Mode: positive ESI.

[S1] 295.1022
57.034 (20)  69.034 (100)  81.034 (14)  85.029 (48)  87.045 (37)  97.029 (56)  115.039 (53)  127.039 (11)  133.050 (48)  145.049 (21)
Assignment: Main product ions: 97.029 C5H5O2+, 69.034 C4H5O+. Ion formula C11H19O9+; adduct and structure open. CE 27.5.

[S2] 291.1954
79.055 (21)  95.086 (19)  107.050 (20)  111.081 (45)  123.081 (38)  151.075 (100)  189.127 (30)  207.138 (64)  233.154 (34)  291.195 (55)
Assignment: Fragment formulas: 207.138 C13H19O2+, 151.075 C9H11O2+. Ion formula C18H27O3+; adduct and structure open. CE 27.5.

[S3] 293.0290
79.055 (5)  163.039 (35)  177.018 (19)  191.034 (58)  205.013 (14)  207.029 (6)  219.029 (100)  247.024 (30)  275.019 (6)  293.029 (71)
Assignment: Likely formula C13H8O8 ([M+H]+, ion C13H9O8+). CE 27.5.
Structure candidates for C13H8O8 [M+H]+, most likely first: Brevifolincarboxylic acid, O=C1CC(C(=O)O)c2c1oc(=O)c1cc(O)c(O)c(O)c21: 0.15; O=C(O)C1Cc2c(oc(=O)c3cc(O)c(O)c(O)c23)C1=O: 0.12; O=C(O)Cc1c2c3c(cc(O)c(O)c3oc1=O)C(=O)OC2: 0.09; other: 0.64

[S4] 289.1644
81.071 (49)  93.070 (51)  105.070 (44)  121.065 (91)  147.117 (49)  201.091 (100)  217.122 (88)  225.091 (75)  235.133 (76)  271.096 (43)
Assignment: Fragments: 235.133 C14H19O3+, 217.122 C14H17O2+, 201.091 C13H13O2+, 121.065 C8H9O+. Likely formula C14H24O6 ([M+H]+, ion C14H25O6+). CE 27.5.
Structure candidates for C14H24O6 [M+H]+, most likely first: 3,10-dihydroxy-4,9-dimethyldodec-6-enedioic acid, CC(CC=CCC(C)C(O)CC(=O)O)C(O)CC(=O)O: 0.30; other: 0.70

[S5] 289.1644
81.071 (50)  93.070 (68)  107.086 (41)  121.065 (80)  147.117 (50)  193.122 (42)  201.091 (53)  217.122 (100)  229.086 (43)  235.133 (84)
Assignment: Likely formula C14H24O6 ([M+H]+, ion C14H25O6+). CE 27.5.
Structure candidates for C14H24O6 [M+H]+, most likely first: 3,10-dihydroxy-4,9-dimethyldodec-6-enedioic acid, CC(CC=CCC(C)C(O)CC(=O)O)C(O)CC(=O)O: 0.30; other: 0.70

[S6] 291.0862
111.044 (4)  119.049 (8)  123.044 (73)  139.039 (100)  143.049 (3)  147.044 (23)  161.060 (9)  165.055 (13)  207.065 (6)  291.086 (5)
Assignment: Fragment formulas: 165.055 C9H9O3+, 147.044 C9H7O2+, 139.039 C7H7O3+, 123.044 C7H7O2+. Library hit: epicatechin; C15H14O6; [M+H]+; Oc1cc(O)c2c(c1)OC(c1ccc(O)c(O)c1)C(O)C2. The isomer 3`,4,4`,5,7-Pentahydroxyflavan (Oc1cc(O)c2c(c1)OC(c1ccc(O)c(O)c1)CC2O) fits about as well. Belongs to Flavonoids. CE 27.5.

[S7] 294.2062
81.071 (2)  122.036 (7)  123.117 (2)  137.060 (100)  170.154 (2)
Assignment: Ion formula C17H28NO3+; adduct and structure open. Class: Phenols. CE 27.5.

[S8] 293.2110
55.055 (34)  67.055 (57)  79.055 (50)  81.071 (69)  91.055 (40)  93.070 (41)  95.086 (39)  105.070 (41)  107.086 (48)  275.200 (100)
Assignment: Ion formula C18H29O3+; adduct and structure open. Class: Fatty Acyls. CE 27.5.

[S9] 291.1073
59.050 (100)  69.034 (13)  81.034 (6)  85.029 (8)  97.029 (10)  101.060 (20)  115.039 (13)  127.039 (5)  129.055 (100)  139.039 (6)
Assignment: Ion formula C12H19O8+; adduct and structure open. CE 27.5.

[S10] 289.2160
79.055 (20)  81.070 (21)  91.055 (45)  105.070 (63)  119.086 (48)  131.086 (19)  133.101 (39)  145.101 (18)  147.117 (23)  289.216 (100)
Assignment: Ion formula C19H29O2+; adduct and structure open. CE 27.5.

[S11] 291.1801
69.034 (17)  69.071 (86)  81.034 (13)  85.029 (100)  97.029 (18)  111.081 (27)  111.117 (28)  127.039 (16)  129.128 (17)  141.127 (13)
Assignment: Main product ions: 85.029 C4H5O2+, 69.071 C5H9+. Ion formula C14H27O6+; adduct and structure open. CE 27.5.

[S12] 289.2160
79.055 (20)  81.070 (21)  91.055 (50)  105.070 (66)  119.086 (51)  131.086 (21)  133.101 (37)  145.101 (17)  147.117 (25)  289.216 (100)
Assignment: Ion formula C19H29O2+; adduct and structure open. CE 27.5.

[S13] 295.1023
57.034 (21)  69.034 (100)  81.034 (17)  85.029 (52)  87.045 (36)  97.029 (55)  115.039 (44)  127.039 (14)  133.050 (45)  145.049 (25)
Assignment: Ion formula C11H19O9+; adduct and structure open. CE 27.5.

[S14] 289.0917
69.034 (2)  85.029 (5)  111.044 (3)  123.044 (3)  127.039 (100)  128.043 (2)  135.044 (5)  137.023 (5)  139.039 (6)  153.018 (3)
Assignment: Main product ions: 139.039 C7H7O3+, 137.023 C7H5O3+, 135.044 C8H7O2+, 127.039 C6H7O3+. Ion formula C12H17O8+; adduct and structure open. Class: Organooxygen compounds. CE 27.5.

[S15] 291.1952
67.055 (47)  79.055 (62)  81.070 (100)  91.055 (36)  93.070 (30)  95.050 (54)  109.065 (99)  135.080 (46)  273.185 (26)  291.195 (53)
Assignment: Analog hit: FA 18:3;O2 | [M+H-H2O]+ | delta -2.0157 | -H2. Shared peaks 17, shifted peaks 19. That gives C18H27O3+. The link is tentative. CE 27.5.

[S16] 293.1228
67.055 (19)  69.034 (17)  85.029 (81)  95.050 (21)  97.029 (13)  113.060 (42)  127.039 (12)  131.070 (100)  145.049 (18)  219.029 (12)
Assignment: Likely formula C12H20O8 ([M+H]+, ion C12H21O8+). CE 27.5.
Structure candidates for C12H20O8 [M+H]+, most likely first: CC1(C)COC(=O)C1OC1OC(CO)C(O)C(O)C1O: 0.20; other: 0.80

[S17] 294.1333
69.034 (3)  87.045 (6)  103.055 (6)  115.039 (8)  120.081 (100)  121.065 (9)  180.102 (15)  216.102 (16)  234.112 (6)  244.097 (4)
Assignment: Assigned ions: 216.102 C13H14NO2+, 120.081 C8H10N+. Level 3: related to the [M+H]+ ion of 3-hydroxypentanoyl phenylalanine, CCC(O)CC(=O)NC(Cc1ccccc1)C(=O)O, with +CO (+27.9949 Da). 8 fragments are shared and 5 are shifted. Formula C15H19NO5, [M+H]+. The formula is firmer than the structure. CE 27.5.

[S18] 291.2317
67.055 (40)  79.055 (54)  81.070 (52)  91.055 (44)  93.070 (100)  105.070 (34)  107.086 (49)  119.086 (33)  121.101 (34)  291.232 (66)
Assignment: Assigned ions: 107.086 C8H11+, 93.070 C7H9+, 91.055 C7H7+, 81.070 C6H9+, 79.055 C6H7+, 67.055 C5H7+. Ion formula C19H31O2+; adduct and structure open. Class: Fatty Acyls. CE 27.5.

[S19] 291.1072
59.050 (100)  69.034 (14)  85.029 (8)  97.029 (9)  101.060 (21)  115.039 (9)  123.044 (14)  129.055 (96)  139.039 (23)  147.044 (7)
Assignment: Ion formula C12H19O8+; adduct and structure open. CE 27.5.

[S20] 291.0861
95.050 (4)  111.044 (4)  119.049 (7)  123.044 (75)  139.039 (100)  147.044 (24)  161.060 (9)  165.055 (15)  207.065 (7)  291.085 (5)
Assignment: [M+H]+, C15H14O6, Oc1cc(O)c2c(c1)OC(c1ccc(O)c(O)c1)C(O)C2, epicatechin [level 2] The spectrum does not separate it from 3`,4,4`,5,7-Pentahydroxyflavan (Oc1cc(O)c2c(c1)OC(c1ccc(O)c(O)c1)CC2O). CE 27.5.

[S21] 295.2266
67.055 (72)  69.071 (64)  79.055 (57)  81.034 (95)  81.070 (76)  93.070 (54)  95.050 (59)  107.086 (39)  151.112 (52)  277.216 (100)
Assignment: Ion formula C18H31O3+; adduct and structure open. CE 27.5.

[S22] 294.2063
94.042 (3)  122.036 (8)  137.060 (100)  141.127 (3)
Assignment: Ion formula C17H28NO3+; adduct and structure open. Class: Phenols. CE 27.5.

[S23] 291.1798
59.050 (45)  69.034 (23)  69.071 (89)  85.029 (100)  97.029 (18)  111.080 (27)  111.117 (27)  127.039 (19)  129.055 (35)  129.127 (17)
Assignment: Assigned ions: 129.055 C6H9O3+, 111.117 C8H15+, 111.080 C7H11O+, 85.029 C4H5O2+, 69.071 C5H9+, 59.050 C3H7O+. Ion formula C14H27O6+; adduct and structure open. CE 27.5.

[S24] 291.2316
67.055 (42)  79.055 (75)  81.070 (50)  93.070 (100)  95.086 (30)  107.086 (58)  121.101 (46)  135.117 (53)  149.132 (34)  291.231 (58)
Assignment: Fragments: 135.117 C10H15+, 121.101 C9H13+, 107.086 C8H11+, 93.070 C7H9+, 81.070 C6H9+, 79.055 C6H7+. Ion formula C19H31O2+; adduct and structure open. Class: Fatty Acyls. CE 27.5.

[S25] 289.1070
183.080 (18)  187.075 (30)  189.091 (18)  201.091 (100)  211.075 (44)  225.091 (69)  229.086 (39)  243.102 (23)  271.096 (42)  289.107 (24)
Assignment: Ion formula C16H17O5+; adduct and structure open. CE 27.5.
Structure candidates for C16H16O5 [M+H]+, most likely first: 5-Deoxodihydrokalafungin, CC1OC(CC(=O)O)CC2=C1C(=O)c1c(O)cccc1C2: 0.18; other: 0.82

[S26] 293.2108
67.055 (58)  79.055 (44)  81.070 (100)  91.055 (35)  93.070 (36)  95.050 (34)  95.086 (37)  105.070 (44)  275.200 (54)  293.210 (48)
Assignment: Fragments: 275.200 C18H27O2+, 81.070 C6H9+, 67.055 C5H7+. Ion formula C18H29O3+; adduct and structure open. Class: Fatty Acyls. CE 27.5.

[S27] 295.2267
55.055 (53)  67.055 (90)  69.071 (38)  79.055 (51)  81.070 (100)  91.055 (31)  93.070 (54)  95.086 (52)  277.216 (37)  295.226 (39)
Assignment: Fragment formulas: 81.070 C6H9+, 67.055 C5H7+. Likely formula C18H30O3 ([M+H]+, ion C18H31O3+). CE 27.5.

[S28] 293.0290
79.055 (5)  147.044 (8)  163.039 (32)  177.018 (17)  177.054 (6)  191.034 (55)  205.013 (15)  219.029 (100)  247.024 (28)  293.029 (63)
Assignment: Ion formula C13H9O8+; adduct and structure open. CE 27.5.

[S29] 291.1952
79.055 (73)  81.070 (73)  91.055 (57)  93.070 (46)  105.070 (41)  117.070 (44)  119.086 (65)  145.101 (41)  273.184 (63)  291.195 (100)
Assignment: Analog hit: FA 18:4;O | [M+H]+ | delta -2.0157 | -H2. 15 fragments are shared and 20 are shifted. Formula C18H26O3, [M+H]+. Reads as two fewer hydrogens (one more ring or double bond). The formula is firmer than the structure. CE 27.5.

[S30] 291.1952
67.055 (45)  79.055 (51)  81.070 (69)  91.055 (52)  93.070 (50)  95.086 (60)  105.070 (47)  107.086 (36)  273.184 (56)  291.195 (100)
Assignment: Peaks explained: 95.086 C7H11+, 91.055 C7H7+, 81.070 C6H9+, 79.055 C6H7+. Ion formula C18H27O3+; adduct and structure open. CE 27.5.

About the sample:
Organism listed for the study: Stachyurus yunnanensis
Mass spectrometer: Q Exactive
Dataset: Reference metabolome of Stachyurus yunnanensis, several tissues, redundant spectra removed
